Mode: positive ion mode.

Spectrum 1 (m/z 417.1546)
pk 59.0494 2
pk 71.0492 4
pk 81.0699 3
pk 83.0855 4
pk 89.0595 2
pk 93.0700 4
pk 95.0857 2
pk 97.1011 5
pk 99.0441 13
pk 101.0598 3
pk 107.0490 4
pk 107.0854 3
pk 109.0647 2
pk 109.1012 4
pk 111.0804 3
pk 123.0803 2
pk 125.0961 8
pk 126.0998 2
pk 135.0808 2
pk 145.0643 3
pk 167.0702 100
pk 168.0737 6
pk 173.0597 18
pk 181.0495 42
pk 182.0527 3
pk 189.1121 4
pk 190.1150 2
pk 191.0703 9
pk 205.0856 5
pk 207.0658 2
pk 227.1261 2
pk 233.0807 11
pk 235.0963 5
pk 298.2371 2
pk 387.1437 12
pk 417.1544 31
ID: Ion formula C22H25O8+; adduct and structure open. It comes off at 297 s.
Peak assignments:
- 417.1544 precursor
- 387.1437 C21H23O7+ loss of CH2O
- 235.0963 C13H15O4+
- 233.0807 C13H13O4+
- 205.0856 C12H13O3+
- 191.0703 C11H11O3+
- 189.1121 C9H17O4+
- 181.0495 C9H9O4+
- 173.0597 C11H9O2+
- 167.0702 C9H11O3+
- 125.0961 C8H13O+
- 99.0441 C5H7O2+
- 97.1011 C7H13+
- 93.0700 C7H9+
- 71.0492 C4H7O+

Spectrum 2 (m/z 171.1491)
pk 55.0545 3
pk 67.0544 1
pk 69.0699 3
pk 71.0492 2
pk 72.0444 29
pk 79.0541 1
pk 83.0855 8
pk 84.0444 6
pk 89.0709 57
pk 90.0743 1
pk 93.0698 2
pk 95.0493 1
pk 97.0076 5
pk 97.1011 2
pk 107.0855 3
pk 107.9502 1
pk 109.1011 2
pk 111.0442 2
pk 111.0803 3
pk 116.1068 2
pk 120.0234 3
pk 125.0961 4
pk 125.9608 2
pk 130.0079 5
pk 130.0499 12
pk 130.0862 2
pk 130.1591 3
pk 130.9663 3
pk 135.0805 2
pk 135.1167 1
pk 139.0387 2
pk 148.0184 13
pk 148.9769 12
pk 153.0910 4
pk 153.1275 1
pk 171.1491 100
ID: Likely formula C9H18N2O ([M+H]+, ion C9H19N2O+). It comes off at 298 s.
Peak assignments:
- 171.1491 precursor
- 125.0961 C8H13O+ loss of CH6N2
- 111.0803 C7H11O+ loss of C2H8N2
- 107.0855 C8H11+ loss of CH8N2O
- 89.0709 C3H9N2O+ loss of C6H10
- 84.0444 C4H6NO+ loss of C5H13N
- 83.0855 C6H11+ loss of C3H8N2O
- 72.0444 C3H6NO+ loss of C6H13N
- 69.0699 C5H9+
- 55.0545 C4H7+

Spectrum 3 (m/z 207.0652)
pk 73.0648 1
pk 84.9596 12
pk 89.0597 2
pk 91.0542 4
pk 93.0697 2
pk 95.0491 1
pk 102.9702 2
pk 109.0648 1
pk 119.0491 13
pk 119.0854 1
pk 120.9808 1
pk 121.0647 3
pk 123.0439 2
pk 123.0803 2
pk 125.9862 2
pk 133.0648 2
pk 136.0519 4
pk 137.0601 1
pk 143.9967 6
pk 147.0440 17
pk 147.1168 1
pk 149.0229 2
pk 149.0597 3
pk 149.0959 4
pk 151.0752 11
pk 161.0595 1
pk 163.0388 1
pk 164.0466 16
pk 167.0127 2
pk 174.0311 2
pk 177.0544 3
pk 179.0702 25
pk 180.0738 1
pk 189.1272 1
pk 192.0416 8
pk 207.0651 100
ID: Ion formula C11H11O4+; adduct and structure open. It comes off at 301 s.
Peak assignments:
- 207.0651 precursor
- 192.0416 C10H8O4+•
- 179.0702 C10H11O3+ loss of CO
- 177.0544 C10H9O3+ loss of CH2O
- 164.0466 C9H8O3+•
- 163.0388 C9H7O3+ loss of C2H4O
- 161.0595 C10H9O2+ loss of CH2O2
- 151.0752 C9H11O2+ loss of C2O2
- 149.0597 C9H9O2+ loss of C2H2O2
- 149.0229 C8H5O3+ loss of C3H6O
- 147.0440 C9H7O2+ loss of C2H4O2
- 137.0601 C8H9O2+ loss of C3H2O2
- 136.0519 C8H8O2+•
- 133.0648 C9H9O+ loss of C2H2O3
- 123.0803 C8H11O+ loss of C3O3
- 123.0439 C7H7O2+ loss of C4H4O2
- 121.0647 C8H9O+ loss of C3H2O3
- 119.0854 C9H11+ loss of C2O4
- 119.0491 C8H7O+ loss of C3H4O3
- 109.0648 C7H9O+ loss of C4H2O3
- 95.0491 C6H7O+
- 93.0697 C7H9+
- 91.0542 C7H7+

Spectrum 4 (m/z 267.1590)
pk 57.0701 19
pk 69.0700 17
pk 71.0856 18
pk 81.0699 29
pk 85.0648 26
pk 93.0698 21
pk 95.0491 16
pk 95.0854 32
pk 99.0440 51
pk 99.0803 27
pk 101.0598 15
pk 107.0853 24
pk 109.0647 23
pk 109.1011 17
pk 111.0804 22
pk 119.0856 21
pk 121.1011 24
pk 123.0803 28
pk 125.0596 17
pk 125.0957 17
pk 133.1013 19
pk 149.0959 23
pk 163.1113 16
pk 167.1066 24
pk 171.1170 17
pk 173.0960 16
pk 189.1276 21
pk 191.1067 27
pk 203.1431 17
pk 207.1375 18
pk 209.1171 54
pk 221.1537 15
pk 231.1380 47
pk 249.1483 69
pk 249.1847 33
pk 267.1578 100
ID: Ion formula C15H23O4+; adduct and structure open. It comes off at 302 s.
Peak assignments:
- 267.1578 precursor
- 249.1483 C15H21O3+ loss of H2O
- 231.1380 C15H19O2+ loss of 2 H2O
- 221.1537 C14H21O2+ loss of CH2O2
- 209.1171 C12H17O3+ loss of C3H6O
- 207.1375 C13H19O2+ loss of C2H4O2
- 203.1431 C14H19O+ loss of CH2O2 + H2O
- 191.1067 C12H15O2+ loss of C3H8O2
- 189.1276 C13H17O+ loss of C2H6O3
- 173.0960 C12H13O+ loss of C3H10O3
- 171.1170 C13H15+ loss of C2H8O4
- 167.1066 C10H15O2+
- 163.1113 C11H15O+
- 149.0959 C10H13O+
- 133.1013 C10H13+
- 125.0957 C8H13O+
- 125.0596 C7H9O2+
- 123.0803 C8H11O+
- 121.1011 C9H13+
- 119.0856 C9H11+
- 111.0804 C7H11O+
- 109.1011 C8H13+
- 109.0647 C7H9O+
- 107.0853 C8H11+
- 101.0598 C5H9O2+
- 99.0803 C6H11O+
- 99.0440 C5H7O2+
- 95.0854 C7H11+
- 95.0491 C6H7O+
- 93.0698 C7H9+
- 85.0648 C5H9O+
- 81.0699 C6H9+
- 71.0856 C5H11+
- 69.0700 C5H9+
- 57.0701 C4H9+

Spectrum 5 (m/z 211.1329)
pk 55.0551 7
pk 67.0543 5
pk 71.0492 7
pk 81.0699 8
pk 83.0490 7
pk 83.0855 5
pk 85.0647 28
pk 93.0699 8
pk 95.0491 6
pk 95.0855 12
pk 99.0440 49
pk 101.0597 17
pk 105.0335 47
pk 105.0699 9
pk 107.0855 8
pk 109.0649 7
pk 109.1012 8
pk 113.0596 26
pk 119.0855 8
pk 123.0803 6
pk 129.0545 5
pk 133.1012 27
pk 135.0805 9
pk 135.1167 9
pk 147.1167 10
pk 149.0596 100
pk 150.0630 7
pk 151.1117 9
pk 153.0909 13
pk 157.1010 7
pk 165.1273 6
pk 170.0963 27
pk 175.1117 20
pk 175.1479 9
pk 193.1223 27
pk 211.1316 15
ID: Ion formula C12H19O3+; adduct and structure open. It comes off at 306 s.
Peak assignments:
- 211.1316 precursor
- 193.1223 C12H17O2+ loss of H2O
- 175.1117 C12H15O+ loss of 2 H2O
- 165.1273 C11H17O+ loss of CH2O2
- 157.1010 C12H13+ loss of 3 H2O
- 153.0909 C9H13O2+ loss of C3H6O
- 151.1117 C10H15O+ loss of C2H4O2
- 149.0596 C9H9O2+ loss of C3H10O
- 147.1167 C11H15+ loss of CH2O2 + H2O
- 135.1167 C10H15+ loss of C2H4O3
- 135.0805 C9H11O+ loss of C3H8O2
- 133.1012 C10H13+ loss of C2H6O3
- 129.0545 C6H9O3+ loss of C6H10
- 123.0803 C8H11O+ loss of C4H8O2
- 119.0855 C9H11+ loss of C3H8O3
- 113.0596 C6H9O2+ loss of C6H10O
- 109.1012 C8H13+
- 109.0649 C7H9O+
- 107.0855 C8H11+
- 105.0699 C8H9+
- 105.0335 C7H5O+
- 101.0597 C5H9O2+
- 99.0440 C5H7O2+
- 95.0855 C7H11+
- 95.0491 C6H7O+
- 93.0699 C7H9+
- 85.0647 C5H9O+
- 83.0855 C6H11+
- 83.0490 C5H7O+
- 81.0699 C6H9+
- 71.0492 C4H7O+
- 67.0543 C5H7+
- 55.0551 C4H7+

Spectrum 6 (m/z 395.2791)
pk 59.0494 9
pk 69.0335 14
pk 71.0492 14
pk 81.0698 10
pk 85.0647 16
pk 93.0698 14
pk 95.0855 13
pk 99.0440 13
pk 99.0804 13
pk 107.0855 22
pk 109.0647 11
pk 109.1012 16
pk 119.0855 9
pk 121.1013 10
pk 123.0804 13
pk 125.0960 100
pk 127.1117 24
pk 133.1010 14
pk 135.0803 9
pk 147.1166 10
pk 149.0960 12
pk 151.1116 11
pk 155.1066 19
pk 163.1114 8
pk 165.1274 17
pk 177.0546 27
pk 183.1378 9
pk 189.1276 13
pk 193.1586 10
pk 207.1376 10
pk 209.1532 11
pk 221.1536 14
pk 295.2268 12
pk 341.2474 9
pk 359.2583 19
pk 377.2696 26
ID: Ion formula C23H39O5+; adduct and structure open. It comes off at 310 s.
Peak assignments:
- 359.2583 C23H35O3+ loss of 2 H2O
- 341.2474 C23H33O2+ loss of 3 H2O
- 295.2268 C18H31O3+
- 221.1536 C14H21O2+
- 209.1532 C13H21O2+
- 207.1376 C13H19O2+
- 193.1586 C13H21O+
- 189.1276 C13H17O+
- 183.1378 C11H19O2+
- 177.0546 C10H9O3+
- 165.1274 C11H17O+
- 163.1114 C11H15O+
- 155.1066 C9H15O2+
- 151.1116 C10H15O+
- 149.0960 C10H13O+
- 147.1166 C11H15+
- 135.0803 C9H11O+
- 133.1010 C10H13+
- 127.1117 C8H15O+
- 125.0960 C8H13O+
- 123.0804 C8H11O+
- 121.1013 C9H13+
- 119.0855 C9H11+
- 109.1012 C8H13+
- 109.0647 C7H9O+
- 107.0855 C8H11+
- 99.0804 C6H11O+
- 99.0440 C5H7O2+
- 95.0855 C7H11+
- 93.0698 C7H9+
- 85.0647 C5H9O+
- 81.0698 C6H9+
- 71.0492 C4H7O+
- 69.0335 C4H5O+
- 59.0494 C3H7O+

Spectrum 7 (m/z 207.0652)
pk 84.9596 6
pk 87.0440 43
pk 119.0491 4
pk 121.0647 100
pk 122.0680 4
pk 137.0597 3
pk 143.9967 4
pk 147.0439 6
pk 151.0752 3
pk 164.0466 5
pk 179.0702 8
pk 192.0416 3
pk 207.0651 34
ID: Ion formula C11H11O4+; adduct and structure open. It comes off at 311 s.
Peak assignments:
- 207.0651 precursor
- 179.0702 C10H11O3+ loss of CO
- 147.0439 C9H7O2+ loss of C2H4O2
- 121.0647 C8H9O+ loss of C3H2O3
- 119.0491 C8H7O+ loss of C3H4O3
- 87.0440 C4H7O2+

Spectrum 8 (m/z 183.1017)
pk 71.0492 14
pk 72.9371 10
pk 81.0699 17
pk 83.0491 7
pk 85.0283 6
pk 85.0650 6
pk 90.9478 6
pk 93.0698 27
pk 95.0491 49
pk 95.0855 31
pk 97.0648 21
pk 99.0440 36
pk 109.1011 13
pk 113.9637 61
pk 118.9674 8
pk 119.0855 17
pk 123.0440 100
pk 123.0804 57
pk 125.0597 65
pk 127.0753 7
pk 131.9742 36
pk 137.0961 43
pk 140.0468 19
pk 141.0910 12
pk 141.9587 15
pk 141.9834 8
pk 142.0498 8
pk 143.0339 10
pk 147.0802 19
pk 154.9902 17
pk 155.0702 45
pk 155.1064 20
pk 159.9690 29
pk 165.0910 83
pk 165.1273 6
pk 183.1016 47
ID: Ion formula C10H15O3+; adduct and structure open. It comes off at 318 s.
Peak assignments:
- 183.1016 precursor
- 165.0910 C10H13O2+ loss of H2O
- 155.1064 C9H15O2+ loss of CO
- 155.0702 C8H11O3+ loss of C2H4
- 147.0802 C10H11O+ loss of 2 H2O
- 141.0910 C8H13O2+ loss of C2H2O
- 140.0468 C7H8O3+•
- 137.0961 C9H13O+ loss of CH2O2
- 127.0753 C7H11O2+ loss of C3H4O
- 125.0597 C7H9O2+ loss of C3H6O
- 123.0804 C8H11O+ loss of C2H4O2
- 123.0440 C7H7O2+ loss of C3H8O
- 119.0855 C9H11+ loss of CH2O2 + H2O
- 109.1011 C8H13+ loss of C2H2O3
- 99.0440 C5H7O2+ loss of C5H8O
- 97.0648 C6H9O+ loss of C4H6O2
- 95.0855 C7H11+ loss of C3H4O3
- 95.0491 C6H7O+ loss of C4H8O2
- 93.0698 C7H9+ loss of C3H6O3
- 85.0650 C5H9O+ loss of C5H6O2
- 85.0283 C4H5O2+ loss of C6H10O
- 83.0491 C5H7O+
- 81.0699 C6H9+
- 71.0492 C4H7O+

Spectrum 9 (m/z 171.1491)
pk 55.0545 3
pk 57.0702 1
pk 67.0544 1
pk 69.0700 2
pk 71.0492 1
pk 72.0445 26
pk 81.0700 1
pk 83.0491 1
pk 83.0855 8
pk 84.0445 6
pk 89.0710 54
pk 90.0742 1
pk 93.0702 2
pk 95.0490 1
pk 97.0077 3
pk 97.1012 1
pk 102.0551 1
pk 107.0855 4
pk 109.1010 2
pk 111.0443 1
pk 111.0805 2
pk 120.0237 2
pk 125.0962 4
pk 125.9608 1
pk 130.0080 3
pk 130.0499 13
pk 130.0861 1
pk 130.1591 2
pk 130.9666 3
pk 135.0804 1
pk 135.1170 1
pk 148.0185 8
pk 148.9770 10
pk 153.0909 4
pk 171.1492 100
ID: Likely formula C9H18N2O ([M+H]+, ion C9H19N2O+). It comes off at 320 s.
Peak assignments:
- 171.1492 precursor
- 125.0962 C8H13O+ loss of CH6N2
- 107.0855 C8H11+ loss of CH8N2O
- 89.0710 C3H9N2O+ loss of C6H10
- 84.0445 C4H6NO+ loss of C5H13N
- 83.0855 C6H11+ loss of C3H8N2O
- 72.0445 C3H6NO+ loss of C6H13N
- 55.0545 C4H7+
Chance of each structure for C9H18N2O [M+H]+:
- 3-Cyclohexyl-1,1-dimethylurea, CN(C)C(=O)NC1CCCCC1, p=0.14
- something else, p=0.86

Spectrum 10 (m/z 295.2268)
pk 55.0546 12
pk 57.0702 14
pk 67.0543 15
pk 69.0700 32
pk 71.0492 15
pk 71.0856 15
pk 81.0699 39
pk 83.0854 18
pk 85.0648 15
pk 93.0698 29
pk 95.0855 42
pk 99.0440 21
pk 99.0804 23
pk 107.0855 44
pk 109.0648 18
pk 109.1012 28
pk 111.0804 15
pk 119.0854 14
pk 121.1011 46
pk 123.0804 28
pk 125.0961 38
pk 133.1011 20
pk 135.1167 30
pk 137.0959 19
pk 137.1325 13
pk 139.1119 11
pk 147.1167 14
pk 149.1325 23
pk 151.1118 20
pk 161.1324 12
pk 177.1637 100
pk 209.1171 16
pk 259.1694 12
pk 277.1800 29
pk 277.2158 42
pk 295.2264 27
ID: Likely formula C18H30O3 ([M+H]+, ion C18H31O3+). It comes off at 323 s.
Peak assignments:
- 295.2264 precursor
- 277.2158 C18H29O2+ loss of H2O
- 209.1171 C12H17O3+ loss of C6H14
- 177.1637 C13H21+
- 161.1324 C12H17+
- 151.1118 C10H15O+
- 149.1325 C11H17+
- 147.1167 C11H15+
- 139.1119 C9H15O+
- 137.1325 C10H17+
- 137.0959 C9H13O+
- 135.1167 C10H15+
- 133.1011 C10H13+
- 125.0961 C8H13O+
- 123.0804 C8H11O+
- 121.1011 C9H13+
- 119.0854 C9H11+
- 111.0804 C7H11O+
- 109.1012 C8H13+
- 109.0648 C7H9O+
- 107.0855 C8H11+
- 99.0804 C6H11O+
- 99.0440 C5H7O2+
- 95.0855 C7H11+
- 93.0698 C7H9+
- 85.0648 C5H9O+
- 83.0854 C6H11+
- 81.0699 C6H9+
- 71.0856 C5H11+
- 71.0492 C4H7O+
- 69.0700 C5H9+
- 67.0543 C5H7+
- 57.0702 C4H9+
- 55.0546 C4H7+

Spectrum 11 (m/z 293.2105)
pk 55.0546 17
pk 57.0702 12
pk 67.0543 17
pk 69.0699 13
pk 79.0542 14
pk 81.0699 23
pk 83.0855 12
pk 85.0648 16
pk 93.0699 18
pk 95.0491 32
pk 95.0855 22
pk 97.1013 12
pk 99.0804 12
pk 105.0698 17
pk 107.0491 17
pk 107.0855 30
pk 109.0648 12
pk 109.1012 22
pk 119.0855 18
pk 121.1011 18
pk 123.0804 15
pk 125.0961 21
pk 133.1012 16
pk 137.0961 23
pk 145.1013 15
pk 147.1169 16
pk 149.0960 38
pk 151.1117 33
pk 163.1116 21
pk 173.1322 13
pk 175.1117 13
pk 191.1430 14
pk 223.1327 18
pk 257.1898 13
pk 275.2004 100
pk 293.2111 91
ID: Ion formula C18H29O3+; adduct and structure open. It comes off at 324 s.
Peak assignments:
- 293.2111 precursor
- 275.2004 C18H27O2+ loss of H2O
- 257.1898 C18H25O+ loss of 2 H2O
- 223.1327 C13H19O3+ loss of C5H10
- 191.1430 C13H19O+
- 175.1117 C12H15O+
- 173.1322 C13H17+
- 163.1116 C11H15O+
- 151.1117 C10H15O+
- 149.0960 C10H13O+
- 147.1169 C11H15+
- 145.1013 C11H13+
- 137.0961 C9H13O+
- 133.1012 C10H13+
- 125.0961 C8H13O+
- 123.0804 C8H11O+
- 121.1011 C9H13+
- 119.0855 C9H11+
- 109.1012 C8H13+
- 109.0648 C7H9O+
- 107.0855 C8H11+
- 107.0491 C7H7O+
- 105.0698 C8H9+
- 99.0804 C6H11O+
- 97.1013 C7H13+
- 95.0855 C7H11+
- 95.0491 C6H7O+
- 93.0699 C7H9+
- 85.0648 C5H9O+
- 83.0855 C6H11+
- 81.0699 C6H9+
- 79.0542 C6H7+
- 69.0699 C5H9+
- 67.0543 C5H7+
- 57.0702 C4H9+
- 55.0546 C4H7+

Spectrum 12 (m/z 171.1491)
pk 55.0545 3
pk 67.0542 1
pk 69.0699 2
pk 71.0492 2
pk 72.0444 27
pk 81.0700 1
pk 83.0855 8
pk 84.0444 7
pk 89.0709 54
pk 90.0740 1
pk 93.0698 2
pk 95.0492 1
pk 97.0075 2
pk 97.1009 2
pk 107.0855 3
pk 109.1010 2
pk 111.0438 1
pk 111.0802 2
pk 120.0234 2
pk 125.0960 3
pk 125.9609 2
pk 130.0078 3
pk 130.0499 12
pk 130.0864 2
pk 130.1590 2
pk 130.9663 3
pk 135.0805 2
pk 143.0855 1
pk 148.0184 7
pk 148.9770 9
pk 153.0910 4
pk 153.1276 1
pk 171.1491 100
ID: Likely formula C9H18N2O ([M+H]+, ion C9H19N2O+). It comes off at 331 s.
Peak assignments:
- 171.1491 precursor
- 125.0960 C8H13O+ loss of CH6N2
- 111.0802 C7H11O+ loss of C2H8N2
- 107.0855 C8H11+ loss of CH8N2O
- 89.0709 C3H9N2O+ loss of C6H10
- 84.0444 C4H6NO+ loss of C5H13N
- 83.0855 C6H11+ loss of C3H8N2O
- 72.0444 C3H6NO+ loss of C6H13N
- 69.0699 C5H9+
- 55.0545 C4H7+
Chance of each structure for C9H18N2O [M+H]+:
- 3-Cyclohexyl-1,1-dimethylurea, CN(C)C(=O)NC1CCCCC1, p=0.14
- something else, p=0.86

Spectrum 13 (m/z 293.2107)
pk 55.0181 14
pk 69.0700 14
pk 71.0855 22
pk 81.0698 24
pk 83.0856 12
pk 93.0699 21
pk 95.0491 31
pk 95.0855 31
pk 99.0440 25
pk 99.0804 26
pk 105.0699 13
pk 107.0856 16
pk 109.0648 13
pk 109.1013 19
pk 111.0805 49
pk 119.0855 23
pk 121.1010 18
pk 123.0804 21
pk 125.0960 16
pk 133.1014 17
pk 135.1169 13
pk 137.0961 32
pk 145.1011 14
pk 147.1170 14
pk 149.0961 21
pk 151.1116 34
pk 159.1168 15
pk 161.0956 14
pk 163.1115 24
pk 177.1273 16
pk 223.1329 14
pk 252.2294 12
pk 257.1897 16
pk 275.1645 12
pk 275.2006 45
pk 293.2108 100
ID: Ion formula C18H29O3+; adduct and structure open. It comes off at 335 s.
Peak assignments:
- 293.2108 precursor
- 275.2006 C18H27O2+ loss of H2O
- 257.1897 C18H25O+ loss of 2 H2O
- 223.1329 C13H19O3+ loss of C5H10
- 177.1273 C12H17O+
- 163.1115 C11H15O+
- 161.0956 C11H13O+
- 159.1168 C12H15+
- 151.1116 C10H15O+
- 149.0961 C10H13O+
- 147.1170 C11H15+
- 145.1011 C11H13+
- 137.0961 C9H13O+
- 135.1169 C10H15+
- 133.1014 C10H13+
- 125.0960 C8H13O+
- 123.0804 C8H11O+
- 121.1010 C9H13+
- 119.0855 C9H11+
- 111.0805 C7H11O+
- 109.1013 C8H13+
- 109.0648 C7H9O+
- 107.0856 C8H11+
- 105.0699 C8H9+
- 99.0804 C6H11O+
- 99.0440 C5H7O2+
- 95.0855 C7H11+
- 95.0491 C6H7O+
- 93.0699 C7H9+
- 83.0856 C6H11+
- 81.0698 C6H9+
- 71.0855 C5H11+
- 69.0700 C5H9+
- 55.0181 C3H3O+

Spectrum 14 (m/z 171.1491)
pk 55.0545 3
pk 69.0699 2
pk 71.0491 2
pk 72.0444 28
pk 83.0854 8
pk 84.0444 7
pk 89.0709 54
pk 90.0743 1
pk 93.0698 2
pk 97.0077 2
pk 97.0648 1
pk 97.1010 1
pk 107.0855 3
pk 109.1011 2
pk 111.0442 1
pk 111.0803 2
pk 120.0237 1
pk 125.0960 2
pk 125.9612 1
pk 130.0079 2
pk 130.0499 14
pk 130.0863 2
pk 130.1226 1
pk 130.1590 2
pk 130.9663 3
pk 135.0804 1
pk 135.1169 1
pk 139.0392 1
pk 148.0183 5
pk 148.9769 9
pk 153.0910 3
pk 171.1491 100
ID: Likely formula C9H18N2O ([M+H]+, ion C9H19N2O+). It comes off at 343 s.
Peak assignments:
- 171.1491 precursor
- 125.0960 C8H13O+ loss of CH6N2
- 107.0855 C8H11+ loss of CH8N2O
- 89.0709 C3H9N2O+ loss of C6H10
- 84.0444 C4H6NO+ loss of C5H13N
- 83.0854 C6H11+ loss of C3H8N2O
- 72.0444 C3H6NO+ loss of C6H13N
- 69.0699 C5H9+
- 55.0545 C4H7+
Chance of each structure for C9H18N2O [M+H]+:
- 3-Cyclohexyl-1,1-dimethylurea, CN(C)C(=O)NC1CCCCC1, p=0.14
- something else, p=0.86

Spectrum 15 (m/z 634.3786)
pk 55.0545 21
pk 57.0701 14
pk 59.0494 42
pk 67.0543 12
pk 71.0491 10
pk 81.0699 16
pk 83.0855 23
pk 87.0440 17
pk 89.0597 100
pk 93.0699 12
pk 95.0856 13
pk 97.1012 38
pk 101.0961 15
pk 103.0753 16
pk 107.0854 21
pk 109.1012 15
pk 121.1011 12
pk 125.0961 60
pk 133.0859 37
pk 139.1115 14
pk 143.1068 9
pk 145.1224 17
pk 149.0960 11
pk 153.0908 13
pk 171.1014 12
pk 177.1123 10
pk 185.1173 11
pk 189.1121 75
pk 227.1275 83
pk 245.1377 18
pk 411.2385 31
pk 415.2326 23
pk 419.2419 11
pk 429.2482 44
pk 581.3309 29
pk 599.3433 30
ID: Likely formula C31H52O12 ([M+NH4]+, ion C31H56NO12+). It comes off at 344 s.
Peak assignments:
- 599.3433 C31H51O11+ loss of H2O + NH3
- 581.3309 C31H49O10+ loss of 2 H2O + NH3
- 429.2482 C22H37O8+
- 415.2326 C21H35O8+
- 411.2385 C22H35O7+
- 245.1377 C12H21O5+
- 227.1275 C12H19O4+
- 189.1121 C9H17O4+
- 185.1173 C10H17O3+
- 177.1123 C8H17O4+
- 171.1014 C9H15O3+
- 153.0908 C9H13O2+
- 149.0960 C10H13O+
- 145.1224 C8H17O2+
- 143.1068 C8H15O2+
- 139.1115 C9H15O+
- 133.0859 C6H13O3+
- 125.0961 C8H13O+
- 121.1011 C9H13+
- 109.1012 C8H13+
- 107.0854 C8H11+
- 103.0753 C5H11O2+
- 101.0961 C6H13O+
- 97.1012 C7H13+
- 95.0856 C7H11+
- 93.0699 C7H9+
- 89.0597 C4H9O2+
- 87.0440 C4H7O2+
- 83.0855 C6H11+
- 81.0699 C6H9+
- 71.0491 C4H7O+
- 67.0543 C5H7+
- 59.0494 C3H7O+
- 57.0701 C4H9+
- 55.0545 C4H7+

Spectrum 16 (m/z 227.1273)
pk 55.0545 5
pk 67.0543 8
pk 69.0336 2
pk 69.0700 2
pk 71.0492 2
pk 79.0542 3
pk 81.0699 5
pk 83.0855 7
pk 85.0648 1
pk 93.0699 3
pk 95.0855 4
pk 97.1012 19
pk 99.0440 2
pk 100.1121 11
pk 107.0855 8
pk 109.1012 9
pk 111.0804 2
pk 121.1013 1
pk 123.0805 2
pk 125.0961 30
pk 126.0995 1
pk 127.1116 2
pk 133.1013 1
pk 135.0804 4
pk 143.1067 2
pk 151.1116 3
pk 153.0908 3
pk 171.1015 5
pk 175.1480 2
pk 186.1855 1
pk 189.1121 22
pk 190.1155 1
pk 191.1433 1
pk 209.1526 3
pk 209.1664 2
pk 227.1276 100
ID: Ion formula C12H19O4+; adduct and structure open. It comes off at 346 s.
Peak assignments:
- 227.1276 precursor
- 189.1121 C9H17O4+ loss of C3H2
- 171.1015 C9H15O3+ loss of C3H4O
- 153.0908 C9H13O2+ loss of C3H6O2
- 151.1116 C10H15O+ loss of C2H4O3
- 143.1067 C8H15O2+ loss of C4H4O2
- 135.0804 C9H11O+ loss of C3H8O3
- 133.1013 C10H13+ loss of C2H6O4
- 127.1116 C8H15O+
- 125.0961 C8H13O+
- 123.0805 C8H11O+
- 121.1013 C9H13+
- 111.0804 C7H11O+
- 109.1012 C8H13+
- 107.0855 C8H11+
- 99.0440 C5H7O2+
- 97.1012 C7H13+
- 95.0855 C7H11+
- 93.0699 C7H9+
- 85.0648 C5H9O+
- 83.0855 C6H11+
- 81.0699 C6H9+
- 79.0542 C6H7+
- 71.0492 C4H7O+
- 69.0700 C5H9+
- 69.0336 C4H5O+
- 67.0543 C5H7+
- 55.0545 C4H7+

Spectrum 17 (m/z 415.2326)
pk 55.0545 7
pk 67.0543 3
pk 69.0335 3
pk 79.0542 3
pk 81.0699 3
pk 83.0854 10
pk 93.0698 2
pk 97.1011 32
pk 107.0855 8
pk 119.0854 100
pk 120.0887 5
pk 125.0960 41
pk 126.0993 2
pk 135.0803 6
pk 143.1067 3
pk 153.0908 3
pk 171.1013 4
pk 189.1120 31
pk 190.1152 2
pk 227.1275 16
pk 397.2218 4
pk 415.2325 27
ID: Ion formula C21H35O8+; adduct and structure open. It comes off at 347 s.
Peak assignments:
- 415.2325 precursor
- 227.1275 C12H19O4+
- 189.1120 C9H17O4+
- 171.1013 C9H15O3+
- 135.0803 C9H11O+
- 125.0960 C8H13O+
- 119.0854 C9H11+
- 107.0855 C8H11+
- 97.1011 C7H13+
- 83.0854 C6H11+
- 55.0545 C4H7+

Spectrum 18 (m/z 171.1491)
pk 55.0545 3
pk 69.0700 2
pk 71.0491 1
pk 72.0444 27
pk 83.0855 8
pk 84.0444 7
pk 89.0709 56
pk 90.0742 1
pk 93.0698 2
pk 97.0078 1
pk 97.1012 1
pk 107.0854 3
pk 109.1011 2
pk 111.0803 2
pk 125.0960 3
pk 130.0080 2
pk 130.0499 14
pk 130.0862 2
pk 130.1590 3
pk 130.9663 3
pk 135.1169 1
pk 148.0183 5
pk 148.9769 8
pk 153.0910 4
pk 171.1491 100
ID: Likely formula C9H18N2O ([M+H]+, ion C9H19N2O+). It comes off at 354 s.
Peak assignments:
- 171.1491 precursor
- 125.0960 C8H13O+ loss of CH6N2
- 107.0854 C8H11+ loss of CH8N2O
- 89.0709 C3H9N2O+ loss of C6H10
- 84.0444 C4H6NO+ loss of C5H13N
- 83.0855 C6H11+ loss of C3H8N2O
- 72.0444 C3H6NO+ loss of C6H13N
- 55.0545 C4H7+
Chance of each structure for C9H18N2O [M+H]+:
- 3-Cyclohexyl-1,1-dimethylurea, CN(C)C(=O)NC1CCCCC1, p=0.14
- something else, p=0.86

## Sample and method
Source given for the study: built environment
Instrument: Q Exactive
Study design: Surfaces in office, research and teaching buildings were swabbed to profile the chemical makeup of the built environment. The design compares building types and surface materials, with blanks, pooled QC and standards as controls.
Method: C18 positive ESI Q Exactive Plus
Material: vinyl surface swab
Setting: office building
Extract: 50% ethanol
Surface location: floor_addIfOfficeOrLab
Project: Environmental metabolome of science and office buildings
Tags: built environment
